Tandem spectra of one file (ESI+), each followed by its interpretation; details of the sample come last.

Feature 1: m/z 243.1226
57.070=1.00[C4H9+]  95.086=0.55[C7H11+]  109.101=0.53[C8H13+]  123.117=0.51[C9H15+]  141.055=0.54[C7H9O3+]  169.122=0.39[C10H17O2+ (C2H2O3 lost)]  179.107=0.86[C11H15O2+ (CH2O2 + H2O lost)]  197.117=0.94[C11H17O3+ (CH2O2 lost)]  207.102=0.69[C12H15O3+ (2 H2O lost)]  225.110=0.38
ID: The ion is C12H19O5+. It comes off at 3.9 min.

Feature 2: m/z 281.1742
57.070=0.40[C4H9+]  107.086=0.11[C8H11+]  135.080=0.16[C9H11O+]  151.112=0.13[C10H15O+]  163.112=0.26[C11H15O+]  179.107=0.31[C11H15O2+]  207.102=0.18[C12H15O3+ (C4H10O lost)]  225.112=1.00[C12H17O4+ (C4H8 lost)]  235.169=0.11[C15H23O2+ (CH2O2 lost)]  281.174=0.25[C16H25O4+ precursor]
ID: Ion C16H25O4+, likely [M+H]+ of C16H24O4; structure open. It comes off at 3.9 min.

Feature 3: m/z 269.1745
57.070=0.08[C4H9+]  109.101=0.17[C8H13+]  135.081=0.11[C9H11O+]  137.096=0.09[C9H13O+]  139.075=0.12[C8H11O2+]  149.133=0.12[C11H17+]  151.148=0.12[C11H19+]  193.159=0.08[C13H21O+ (C2H4O3 lost)]  195.138=1.00[C12H19O2+ (C3H6O2 lost)]  269.174=0.11[C15H25O4+ precursor]
ID: Ion C15H25O4+, likely [M+H]+ of C15H24O4; structure open. It comes off at 4.0 min.

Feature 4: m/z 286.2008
109.101=0.07[C8H13+]  135.081=0.07[C9H11O+]  137.096=0.06[C9H13O+]  151.148=0.06[C11H19+]  193.159=0.07[C13H21O+ (C2H7NO3 lost)]  195.138=1.00[C12H19O2+ (C3H9NO2 lost)]  196.142=0.06  237.149=0.07[C14H21O3+ (CH7NO lost)]  269.175=0.78[C15H25O4+ (NH3 lost)]  270.178=0.06
ID: Ion C15H28NO4+, likely [M+NH4]+ of C15H24O4; structure open. It comes off at 4.0 min.

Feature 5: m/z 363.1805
57.070=1.00[C4H9+]  149.023=0.08[C8H5O3+]  219.102=0.15[C13H15O3+]  221.081=0.27[C12H13O4+]  261.112=0.11[C15H17O4+]  263.091=0.87[C14H15O5+]  273.112=0.19[C16H17O4+ (C4H10O2 lost)]  275.165=0.14[C17H23O3+ (C3H4O3 lost)]  345.171=0.08[C20H25O5+ (H2O lost)]  363.175=0.28
ID: Ion C20H27O6+, likely [M+H]+ of C20H26O6; structure open. It comes off at 4.0 min.

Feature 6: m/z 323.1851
57.070=0.45[C4H9+]  123.080=0.13[C8H11O+]  127.075=0.32[C7H11O2+]  151.112=0.09[C10H15O+]  179.108=0.07  197.117=0.12[C11H17O3+]  221.118=1.00[C13H17O3+]  249.113=0.16[C14H17O4+ (C4H10O lost)]  277.180=0.13[C17H25O3+ (CH2O2 lost)]  305.175=0.33[C18H25O4+ (H2O lost)]
ID: Ion C18H27O5+, likely [M+H]+ of C18H26O5; structure open. It comes off at 4.0 min.

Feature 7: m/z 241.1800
57.070=0.68[C4H9+]  69.070=0.27[C5H9+]  81.070=0.24[C6H9+]  83.086=0.26[C6H11+]  95.086=0.37[C7H11+]  97.101=0.19[C7H13+]  109.101=0.13[C8H13+]  121.101=0.26[C9H13+]  167.106=0.51[C10H15O2+ (C4H10O lost)]  223.169=1.00[C14H23O2+ (H2O lost)]
ID: Ion C14H25O3+, likely [M+H]+ of C14H24O3; structure open. It comes off at 4.0 min.

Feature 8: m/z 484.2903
57.070=1.00[C4H9+]  97.065=0.27[C6H9O+]  191.107=0.40[C12H15O2+]  193.050=0.20[C10H9O4+]  195.138=0.54[C12H19O2+]  203.107=0.19[C13H15O2+]  249.112=0.30[C14H17O4+]  305.174=0.17[C18H25O4+]  333.170=0.48  351.180=0.16[C19H27O6+]
ID: Ion C25H42NO8+, likely [M+NH4]+ of C25H38O8; structure open. It comes off at 4.0 min.

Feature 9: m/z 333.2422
55.055=0.22[C4H7+]  57.070=0.22[C4H9+]  59.050=0.76[C3H7O+]  69.070=0.19[C5H9+]  71.086=0.18[C5H11+]  83.086=0.43[C6H11+]  143.086=0.24[C11H11+]  189.091=0.68[C12H13O2+]  193.123=0.20[C12H17O2+]  333.244=1.00[C21H33O3+ precursor]
ID: The ion is C21H33O3+. It comes off at 4.1 min.

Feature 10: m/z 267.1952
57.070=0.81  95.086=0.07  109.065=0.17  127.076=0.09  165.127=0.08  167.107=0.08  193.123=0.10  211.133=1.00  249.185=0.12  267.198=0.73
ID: Not annotated. It comes off at 4.1 min.

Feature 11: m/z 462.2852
57.070=0.47[C4H9+]  110.060=0.21[C6H8NO+]  119.086=0.15[C9H11+]  133.065=0.18[C9H9O+]  148.112=0.15[C10H14N+]  166.123=0.66[C10H16NO+]  196.170=0.14[C12H22NO+]  231.084=0.19  244.133=0.33[C15H18NO2+]  462.285=1.00[C26H40NO6+ precursor]
ID: The ion is C26H40NO6+. It comes off at 4.1 min.

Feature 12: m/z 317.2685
57.070=0.79[C4H9+]  69.070=0.92[C5H9+]  71.086=0.80[C5H11+]  81.070=1.00[C6H9+]  83.086=0.95[C6H11+]  95.086=0.97[C7H11+]  97.101=0.86[C7H13+]  109.101=0.57[C8H13+]  111.117=0.38  245.226=0.46
ID: Tentative: 9,10-Dihydroxystearic acid (C18H36O4, [M+H]+), C(CCCCC(=O)O)CCC(O)C(O)CCCCCCCC, or a close isomer. Shorthand FA 18:0;O2. Chain, branch and double-bond positions are not determined. Compound class: Lipids and lipid-like molecules / Fatty Acyls. It comes off at 4.1 min.

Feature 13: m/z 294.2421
67.055=0.45[C5H7+]  79.054=0.30[C6H7+]  81.070=0.53[C6H9+]  93.070=0.40[C7H9+]  95.049=0.42[C6H7O+]  107.086=0.50[C8H11+]  151.112=0.71[C10H15O+]  165.128=0.30[C11H17O+]  170.118=0.89[C9H16NO2+]  277.216=1.00[C18H29O2+ (NH3 lost)]
ID: The ion is C18H32NO2+. It comes off at 4.2 min.

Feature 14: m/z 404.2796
57.070=0.46[C4H9+]  257.117=0.14  287.201=0.23[C19H27O2+]  313.179=0.68  331.190=0.26[C20H27O4+ (C4H11N lost)]  348.217=0.12[C20H30NO4+ (C4H8 lost)]  369.243=1.00[C24H33O3+ (H2O + NH3 lost)]  370.247=0.13  387.253=0.15[C24H35O4+ (NH3 lost)]  404.280=0.47[C24H38NO4+ precursor]
ID: The ion is C24H38NO4+. It comes off at 4.2 min.

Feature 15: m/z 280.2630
57.070=1.00[C4H9+]  67.055=0.53[C5H7+]  69.070=0.45[C5H9+]  81.070=0.92[C6H9+]  83.086=0.45[C6H11+]  95.086=0.91[C7H11+]  109.101=0.59[C8H13+]  149.024=0.39  179.107=0.45  196.060=0.40
ID: The ion is C18H34NO+. Class: Fatty Acyls. It comes off at 4.2 min.

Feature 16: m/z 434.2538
57.070=1.00[C4H9+]  109.101=0.27[C8H13+]  149.133=0.15[C11H17+]  151.148=0.16[C11H19+]  167.143=0.17[C11H19O+]  195.138=0.50[C12H19O2+]  257.081=0.16  313.143=0.99  315.158=0.21[C19H23O4+]  399.217=0.99[C24H31O5+ (H2O + NH3 lost)]
ID: Ion C24H36NO6+, likely [M+NH4]+ of C24H32O6; structure open. It comes off at 4.2 min.

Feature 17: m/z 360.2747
83.086=1.00[C6H11+]  95.086=0.37[C7H11+]  97.101=0.41[C7H13+]  109.101=0.54[C8H13+]  115.112=0.38[C7H15O+]  121.101=0.44[C9H13+]  125.096=0.44[C8H13O+]  173.117=0.76[C9H17O3+]  199.133=0.64[C11H19O3+]  293.211=0.65[C18H29O3+ (CH9NO2 lost)]
ID: Ion C19H38NO5+, likely [M+NH4]+ of C19H34O5; structure open. Class: Fatty Acyls. It comes off at 4.2 min.

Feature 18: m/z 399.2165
57.070=1.00[C4H9+]  95.086=0.10[C7H11+]  109.101=0.18[C8H13+]  149.133=0.12[C11H17+]  167.143=0.10[C11H19O+]  195.138=0.13[C12H19O2+]  257.081=0.15[C15H13O4+]  295.168=0.09[C20H23O2+]  313.143=0.53[C19H21O4+ (C5H10O lost)]  315.158=0.08[C19H23O4+ (C5H8O lost)]
ID: The ion is C24H31O5+. It comes off at 4.2 min.

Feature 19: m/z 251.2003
55.018=0.22[C3H3O+]  67.055=0.42[C5H7+]  81.070=0.96[C6H9+]  95.086=1.00[C7H11+]  109.101=0.42[C8H13+]  111.080=0.47[C7H11O+]  121.101=0.22[C9H13+]  135.117=0.23[C10H15+]  141.091=0.73[C8H13O2+]  251.200=0.40[C16H27O2+ precursor]
ID: The ion is C16H27O2+. It comes off at 4.2 min.

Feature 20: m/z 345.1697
57.070=1.00[C4H9+]  215.106=0.18[C14H15O2+]  243.101=0.39[C15H15O3+]  261.112=0.15[C15H17O4+ (C5H8O lost)]  271.096=0.75[C16H15O4+ (C4H10O lost)]  271.170=0.13[C18H23O2+ (C2H2O3 lost)]  294.215=0.17  299.163=0.30[C19H23O3+ (CH2O2 lost)]  327.159=0.79[C20H23O4+ (H2O lost)]  345.169=0.87[C20H25O5+ precursor]
ID: The ion is C20H25O5+. It comes off at 4.2 min.

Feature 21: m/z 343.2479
57.070=0.44[C4H9+]  81.070=0.30[C6H9+]  83.086=0.45[C6H11+]  109.101=0.29[C8H13+]  121.101=0.27[C9H13+]  127.112=0.27[C8H15O+]  247.206=0.75[C17H27O+ (C2H8O4 lost)]  275.201=0.29[C18H27O2+ (CH8O3 lost)]  293.211=1.00[C18H29O3+ (CH6O2 lost)]  325.238=0.38[C19H33O4+ (H2O lost)]
ID: The ion is C19H35O5+. Another ion of the same compound would help confirm this. It comes off at 4.2 min.

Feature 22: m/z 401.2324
57.070=1.00[C4H9+]  109.101=0.13[C8H13+]  195.138=0.27[C12H19O2+]  296.296=0.16  297.148=0.54[C19H21O3+]  297.298=0.51  299.163=0.25[C19H23O3+]  300.220=0.22  383.221=0.37[C24H31O4+ (H2O lost)]  401.230=0.13[C24H33O5+ precursor]
ID: Ion C24H33O5+, likely [M+H]+ of C24H32O5; structure open. It comes off at 4.3 min.

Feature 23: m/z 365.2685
57.070=0.31[C4H9+]  80.948=0.20  95.085=0.22[C7H11+]  97.065=0.27[C6H9O+]  107.086=0.17[C8H11+]  177.128=0.20[C12H17O+]  222.113=0.26  329.247=0.44[C22H33O2+ (2 H2O lost)]  347.259=1.00[C22H35O3+ (H2O lost)]  365.269=0.18[C22H37O4+ precursor]
ID: The ion is C22H37O4+. It comes off at 4.3 min.

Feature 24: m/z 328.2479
55.018=0.31[C3H3O+]  55.055=0.15[C4H7+]  81.070=0.13[C6H9+]  95.086=0.11[C7H11+]  97.101=0.11[C7H13+]  125.096=1.00[C8H13O+]  151.112=0.12[C10H15O+]  177.127=0.12[C12H17O+]  275.200=0.17[C18H27O2+ (2 H2O + NH3 lost)]  293.211=0.19[C18H29O3+ (H2O + NH3 lost)]
ID: Ion C18H34NO4+, likely [M+NH4]+ of C18H30O4; structure open. It comes off at 4.3 min.

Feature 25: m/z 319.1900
57.070=0.07[C4H9+]  113.023=0.85[C5H5O3+]  262.180=0.02  271.133=0.05[C17H19O3+ (C2H8O lost)]  283.226=0.03  287.164=1.00[C18H23O3+ (CH4O lost)]  288.167=0.10  319.190=0.17[C19H27O4+ precursor]
ID: Ion C19H27O4+, likely [M+H]+ of C19H26O4; structure open. It comes off at 4.3 min.
Structure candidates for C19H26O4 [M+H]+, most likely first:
- 16% COC(=O)C=CC(=O)c1cc(C(C)(C)C)c(O)c(C(C)(C)C)c1 (in silico)
- 84% not listed

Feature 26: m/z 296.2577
57.070=0.38[C4H9+]  67.055=0.56[C5H7+]  71.086=0.38[C5H11+]  81.070=1.00[C6H9+]  95.086=0.94[C7H11+]  109.101=0.73[C8H13+]  121.101=0.51[C9H13+]  123.117=0.46[C9H15+]  261.221=0.63[C18H29O+ (H2O + NH3 lost)]  279.231=0.58[C18H31O2+ (NH3 lost)]
ID: The ion is C18H34NO2+. It comes off at 4.3 min.

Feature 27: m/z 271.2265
57.070=0.31[C4H9+]  67.055=0.25[C5H7+]  69.070=0.65[C5H9+]  81.070=0.59[C6H9+]  83.086=0.61[C6H11+]  95.086=1.00[C7H11+]  97.101=0.51[C7H13+]  109.101=0.85[C8H13+]  123.117=0.37[C9H15+]  135.117=0.32[C10H15+]
ID: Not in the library, but it fragments like 8-hydroxy-8-(3-octyloxiran-2-yl)octanoic acid (CCCCCCCCC1OC1C(O)CCCCCCC(=O)O) offset by -44.0262 = -C2H4O. Likely C16H30O3, observed as [M+H]+. The scaffold is a hypothesis. It comes off at 4.3 min.

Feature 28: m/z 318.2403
57.070=0.05[C4H9+]  80.948=0.03  81.070=0.02[C6H9+]  95.086=0.01[C7H11+]  113.023=0.06  206.118=0.02  262.179=0.17[C14H25NNaO2+ (C4H8 lost)]  283.228=0.02  287.164=0.09  318.241=1.00[C18H33NNaO2+ precursor]
ID: The ion is C18H33NNaO2+. Another ion of the same compound would help confirm this. It comes off at 4.3 min.

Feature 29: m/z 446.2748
57.070=0.26[C4H9+]  69.070=0.29[C5H9+]  101.060=0.06[C5H9O2+]  111.044=0.36[C6H7O2+]  129.055=0.24[C6H9O3+]  147.066=0.16[C6H11O4+]  197.117=0.07[C11H17O3+]  215.128=0.75[C11H19O4+]  429.249=1.00[C22H37O8+ (NH3 lost)]  430.256=0.12[C22H38O8+•]
ID: The ion is C22H40NO8+. It comes off at 4.4 min.

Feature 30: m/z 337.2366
57.070=1.00[C4H9+]  58.074=0.02  207.175=0.04[C14H23O+]  235.169=0.27[C15H23O2+]  291.233=0.04  296.152=0.03  319.227=0.92[C20H31O3+ (H2O lost)]  320.229=0.09  337.238=0.17[C20H33O4+ precursor]
ID: The ion is C20H33O4+. It comes off at 4.4 min.

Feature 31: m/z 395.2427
57.070=1.00[C4H9+]  149.096=0.10[C10H13O+]  153.091=0.15[C9H13O2+]  177.091=0.47[C11H13O2+]  193.122=0.07[C12H17O2+]  195.102=0.17[C11H15O3+]  221.118=0.16[C13H17O3+]  223.097=0.10[C12H15O4+]  261.148=0.30[C16H21O3+]  279.159=0.26[C16H23O4+]
ID: Ion formula probably C22H35O6+. Another ion of the same compound would help confirm this. It comes off at 4.4 min.

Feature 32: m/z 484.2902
57.070=1.00[C4H9+]  80.948=0.05  175.112=0.04[C12H15O+]  205.122=0.04[C13H17O2+]  221.118=0.06[C13H17O3+]  277.179=0.10[C17H25O3+]  279.158=0.05[C16H23O4+]  305.174=0.32[C18H25O4+]  323.185=0.29[C18H27O5+]  407.242=0.04[C23H35O6+ (C2H7NO2 lost)]
ID: Ion C25H42NO8+, likely [M+NH4]+ of C25H38O8; structure open. It comes off at 4.4 min.

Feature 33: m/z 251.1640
57.070=0.51[C4H9+]  80.948=0.11  81.070=0.05[C6H9+]  135.081=0.06[C9H11O+]  167.070=0.07[C9H11O3+ (C6H12 lost)]  167.107=0.17[C10H15O2+ (C5H8O lost)]  177.091=0.15[C11H13O2+ (C4H10O lost)]  195.102=0.65[C11H15O3+ (C4H8 lost)]  196.106=0.05  251.164=1.00[C15H23O3+ precursor]
ID: Ion C15H23O3+, likely [M+H]+ of C15H22O3; structure open. It comes off at 4.4 min.

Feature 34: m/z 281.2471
57.070=1.00[C4H9+]  69.070=0.74[C5H9+]  81.070=0.58[C6H9+]  83.086=0.92[C6H11+]  95.085=0.62[C7H11+]  97.101=0.73[C7H13+]  109.101=0.43[C8H13+]  111.117=0.38[C8H15+]  133.101=0.28[C10H13+]  245.226=0.40[C18H29+ (2 H2O lost)]
ID: The ion is C18H33O2+. Class: Fatty Acyls. It comes off at 4.5 min.

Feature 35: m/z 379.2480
57.070=1.00[C4H9+]  80.948=0.15  165.091=0.10[C10H13O2+]  221.117=0.24[C13H17O3+]  233.154=0.31[C15H21O2+]  251.164=0.13[C15H23O3+]  277.180=0.72[C17H25O3+]  317.210=0.14[C20H29O3+ (C2H6O2 lost)]  333.242=0.34[C21H33O3+ (CH2O2 lost)]  379.248=0.12[C22H35O5+ precursor]
ID: Ion C22H35O5+, likely [M+H]+ of C22H34O5; structure open. It comes off at 4.5 min.

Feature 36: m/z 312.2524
57.070=0.21[C4H9+]  60.045=0.34[C2H6NO+]  69.070=0.17[C5H9+]  81.070=0.11[C6H9+]  83.086=0.11[C6H11+]  95.086=0.13[C7H11+]  126.055=0.12[C6H8NO2+]  252.232=0.25[C16H30NO+ (C2H4O2 lost)]  270.243=0.52[C16H32NO2+ (C2H2O lost)]  312.253=1.00[C18H34NO3+ precursor]
ID: The ion is C18H34NO3+. It comes off at 4.5 min.

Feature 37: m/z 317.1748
57.070=0.28[C4H9+]  187.112=0.11[C13H15O+]  205.050=0.13[C11H9O4+]  215.107=0.15[C14H15O2+]  231.102=0.16[C14H15O3+ (C5H10O lost)]  233.118=0.10[C14H17O3+ (C5H8O lost)]  243.102=0.09[C15H15O3+ (C4H10O lost)]  261.112=1.00[C15H17O4+ (C4H8 lost)]  271.169=0.10[C18H23O2+ (CH2O2 lost)]  317.176=0.15[C19H25O4+ precursor]
ID: The ion is C19H25O4+. It comes off at 4.5 min.

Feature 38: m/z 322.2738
71.086=0.20[C5H11+]  80.948=0.16  81.070=0.17[C6H9+]  95.086=0.18[C7H11+]  99.081=0.16[C6H11O+]  107.086=0.18[C8H11+]  121.101=0.21[C9H13+]  135.117=0.16[C10H15+]  207.175=1.00[C14H23O+]  305.246=0.17[C20H33O2+ (NH3 lost)]
ID: The ion is C20H36NO2+. It comes off at 4.5 min.

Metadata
Source given for the study: environmental samples
MS platform: Q Exactive
Preparation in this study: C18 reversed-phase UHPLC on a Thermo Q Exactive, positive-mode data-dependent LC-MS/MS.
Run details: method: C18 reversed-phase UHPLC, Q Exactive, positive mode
Project: EMP 500 Metabolomics
Tags: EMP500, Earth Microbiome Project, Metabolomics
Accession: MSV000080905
